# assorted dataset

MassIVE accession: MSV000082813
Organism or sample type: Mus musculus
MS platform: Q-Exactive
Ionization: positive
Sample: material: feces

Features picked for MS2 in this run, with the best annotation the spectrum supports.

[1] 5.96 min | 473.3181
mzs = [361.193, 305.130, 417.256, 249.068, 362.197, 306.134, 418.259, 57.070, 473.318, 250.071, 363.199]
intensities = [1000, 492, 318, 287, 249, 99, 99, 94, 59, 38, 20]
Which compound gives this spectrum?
Ion C29H46O3P+, likely [M+H]+ of C29H45O3P; structure open. Class: Benzene and substituted derivatives. (p = 0.94).
Peaks:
57.070 C4H9+
249.068 C13H14O3P+
305.130 C17H22O3P+
361.193 C21H30O3P+
417.256 C25H38O3P+ (loss of C4H8)
473.318 precursor
Ranked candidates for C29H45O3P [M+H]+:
0.25 CC(C)(C)c1ccc(OP(C)(=O)Oc2ccc(C(C)(C)C)cc2C(C)(C)C)c(C(C)(C)C)c1
0.14 bis(2,4-ditert-butylphenyl) methyl phosphite, COP(Oc1ccc(C(C)(C)C)cc1C(C)(C)C)Oc1ccc(C(C)(C)C)cc1C(C)(C)C
0.11 Cc1cc(C(C)(C)C)c(OP(O)Oc2ccc(C(C)(C)C)cc2C(C)(C)C)c(C(C)(C)C)c1
0.50 something else

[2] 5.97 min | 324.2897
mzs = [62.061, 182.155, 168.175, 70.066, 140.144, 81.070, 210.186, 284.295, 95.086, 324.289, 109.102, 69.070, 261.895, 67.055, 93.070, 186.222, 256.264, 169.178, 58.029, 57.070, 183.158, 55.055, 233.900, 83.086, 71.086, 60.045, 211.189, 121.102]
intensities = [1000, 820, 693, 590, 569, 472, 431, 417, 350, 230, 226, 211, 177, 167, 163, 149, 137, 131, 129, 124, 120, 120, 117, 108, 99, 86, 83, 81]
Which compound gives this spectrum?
Level 3: NAE 18:2 | C20H37NO2 | [M+H]+.
Peaks:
55.055 C4H7+
57.070 C4H9+
58.029 C2H4NO+
60.045 C2H6NO+
62.061 C2H8NO+
67.055 C5H7+
69.070 C5H9+
70.066 C4H8N+
71.086 C5H11+
81.070 C6H9+
83.086 C6H11+
93.070 C7H9+
95.086 C7H11+
109.102 C8H13+
121.102 C9H13+
140.144 C9H18N+
168.175 C11H22N+
182.155 C11H20NO+
186.222 C12H28N+
210.186 C13H24NO+
256.264 C16H34NO+ (loss of C4H4O)
324.289 precursor

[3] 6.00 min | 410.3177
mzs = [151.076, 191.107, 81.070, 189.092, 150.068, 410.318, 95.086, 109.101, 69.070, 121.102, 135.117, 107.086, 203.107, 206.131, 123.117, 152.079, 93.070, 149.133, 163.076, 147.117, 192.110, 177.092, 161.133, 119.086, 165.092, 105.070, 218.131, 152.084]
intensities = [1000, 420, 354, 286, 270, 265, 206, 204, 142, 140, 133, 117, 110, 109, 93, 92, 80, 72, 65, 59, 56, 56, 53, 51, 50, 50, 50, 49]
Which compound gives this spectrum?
Precursor ion composition C28H42O2+; no structure assigned.
Peaks:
69.070 C5H9+
81.070 C6H9+
93.070 C7H9+
95.086 C7H11+
105.070 C8H9+
107.086 C8H11+
109.101 C8H13+
119.086 C9H11+
121.102 C9H13+
123.117 C9H15+
135.117 C10H15+
147.117 C11H15+
149.133 C11H17+
150.068 C9H10O2+•
151.076 C9H11O2+
161.133 C12H17+
163.076 C10H11O2+
165.092 C10H13O2+
177.092 C11H13O2+
189.092 C12H13O2+
191.107 C12H15O2+
203.107 C13H15O2+
206.131 C13H18O2+•
410.318 precursor

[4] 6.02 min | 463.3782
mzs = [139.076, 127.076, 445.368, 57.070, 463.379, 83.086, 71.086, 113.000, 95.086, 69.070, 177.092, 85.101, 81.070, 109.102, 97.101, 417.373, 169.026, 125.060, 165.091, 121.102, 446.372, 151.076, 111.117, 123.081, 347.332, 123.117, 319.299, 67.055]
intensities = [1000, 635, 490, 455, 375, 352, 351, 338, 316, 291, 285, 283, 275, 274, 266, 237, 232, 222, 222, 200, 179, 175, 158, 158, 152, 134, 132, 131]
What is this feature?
The ion is C29H51O4+. (p = 0.92).
Peaks:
57.070 C4H9+
67.055 C5H7+
69.070 C5H9+
71.086 C5H11+
81.070 C6H9+
83.086 C6H11+
85.101 C6H13+
95.086 C7H11+
97.101 C7H13+
109.102 C8H13+
111.117 C8H15+
121.102 C9H13+
123.081 C8H11O+
123.117 C9H15+
125.060 C7H9O2+
127.076 C7H11O2+
139.076 C8H11O2+
151.076 C9H11O2+
165.091 C10H13O2+
177.092 C11H13O2+
319.299 C22H39O+
347.332 C24H43O+
417.373 C28H49O2+ (loss of CH2O2)
445.368 C29H49O3+ (loss of H2O)
463.379 precursor

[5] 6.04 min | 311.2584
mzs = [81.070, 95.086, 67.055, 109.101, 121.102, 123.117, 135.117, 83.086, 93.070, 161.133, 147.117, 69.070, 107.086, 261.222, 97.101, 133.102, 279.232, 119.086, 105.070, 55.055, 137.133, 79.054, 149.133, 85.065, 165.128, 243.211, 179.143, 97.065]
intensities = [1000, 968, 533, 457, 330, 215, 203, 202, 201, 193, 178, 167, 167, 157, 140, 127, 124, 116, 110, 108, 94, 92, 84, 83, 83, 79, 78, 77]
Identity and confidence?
The ion is C19H35O3+. Class: Fatty Acyls. (p = 1.00).
Peaks:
55.055 C4H7+
67.055 C5H7+
69.070 C5H9+
79.054 C6H7+
81.070 C6H9+
83.086 C6H11+
85.065 C5H9O+
93.070 C7H9+
95.086 C7H11+
97.065 C6H9O+
97.101 C7H13+
105.070 C8H9+
107.086 C8H11+
109.101 C8H13+
119.086 C9H11+
121.102 C9H13+
123.117 C9H15+
133.102 C10H13+
135.117 C10H15+
137.133 C10H17+
147.117 C11H15+
149.133 C11H17+
161.133 C12H17+
165.128 C11H17O+
179.143 C12H19O+
243.211 C18H27+ (loss of CH8O3)
261.222 C18H29O+ (loss of CH6O2)
279.232 C18H31O2+ (loss of CH4O)

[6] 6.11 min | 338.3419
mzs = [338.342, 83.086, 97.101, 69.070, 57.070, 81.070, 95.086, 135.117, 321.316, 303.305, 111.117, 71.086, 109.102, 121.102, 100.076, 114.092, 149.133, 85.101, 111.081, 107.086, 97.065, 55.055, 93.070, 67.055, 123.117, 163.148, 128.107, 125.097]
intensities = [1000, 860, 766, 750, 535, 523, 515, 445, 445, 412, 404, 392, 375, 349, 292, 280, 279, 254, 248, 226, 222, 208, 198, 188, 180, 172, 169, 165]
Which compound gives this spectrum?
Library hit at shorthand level: FA 22:1 amide | C22H43NO | [M+H]+. Double-bond position and branching are not determined.
Peaks:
55.055 C4H7+
57.070 C4H9+
67.055 C5H7+
69.070 C5H9+
71.086 C5H11+
81.070 C6H9+
83.086 C6H11+
85.101 C6H13+
93.070 C7H9+
95.086 C7H11+
97.065 C6H9O+
97.101 C7H13+
100.076 C5H10NO+
107.086 C8H11+
109.102 C8H13+
111.081 C7H11O+
111.117 C8H15+
114.092 C6H12NO+
121.102 C9H13+
123.117 C9H15+
125.097 C8H13O+
128.107 C7H14NO+
135.117 C10H15+
149.133 C11H17+
163.148 C12H19+
303.305 C22H39+ (loss of H2O + NH3)
321.316 C22H41O+ (loss of NH3)
338.342 precursor

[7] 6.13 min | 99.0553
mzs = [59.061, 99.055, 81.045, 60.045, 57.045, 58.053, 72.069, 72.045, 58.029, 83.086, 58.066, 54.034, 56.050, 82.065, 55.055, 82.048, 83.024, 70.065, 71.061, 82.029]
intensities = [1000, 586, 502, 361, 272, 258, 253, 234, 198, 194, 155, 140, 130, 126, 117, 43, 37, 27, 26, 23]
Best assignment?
The ion is C4H7N2O+. (p = 0.98).
Peaks:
54.034 C3H4N+ (loss of CH3NO)
56.050 C3H6N+ (loss of HNCO)
57.045 C2H5N2+ (loss of C2H2O)
58.029 C2H4NO+ (loss of C2H3N)
60.045 C2H6NO+ (loss of C2HN)
72.045 C3H6NO+ (loss of HCN)
81.045 C4H5N2+ (loss of H2O)
99.055 precursor

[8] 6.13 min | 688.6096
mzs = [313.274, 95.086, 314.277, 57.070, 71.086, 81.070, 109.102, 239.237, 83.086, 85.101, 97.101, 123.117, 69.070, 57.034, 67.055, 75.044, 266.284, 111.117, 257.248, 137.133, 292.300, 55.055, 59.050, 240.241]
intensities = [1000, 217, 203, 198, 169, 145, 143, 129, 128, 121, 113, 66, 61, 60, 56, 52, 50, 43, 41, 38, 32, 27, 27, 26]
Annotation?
Ion C40H82NO7+, likely [M+NH4]+ of C40H78O7; structure open. Class: Glycerolipids. (p = 0.91).
Peaks:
57.034 C3H5O+
57.070 C4H9+
67.055 C5H7+
69.070 C5H9+
71.086 C5H11+
75.044 C3H7O2+
81.070 C6H9+
83.086 C6H11+
85.101 C6H13+
95.086 C7H11+
97.101 C7H13+
109.102 C8H13+
111.117 C8H15+
123.117 C9H15+
239.237 C16H31O+
257.248 C16H33O2+
266.284 C18H36N+
313.274 C19H37O3+
Ranked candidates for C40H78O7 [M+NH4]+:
0.06 CCCCCCCCCCCCCCCCCC(=O)OCC(O)COCC(O)COC(=O)CCCCCCCCCCCCCCC (in silico)
0.04 CCCCCCCCCCCCCCCCCC(=O)OCC(COC(=O)CCCCCCCCCCCCCCC)OCC(O)CO
0.04 CCCCCCCCCCCCCCCCCC(=O)OCC(CO)OC(CO)COC(=O)CCCCCCCCCCCCCCC
0.86 something else
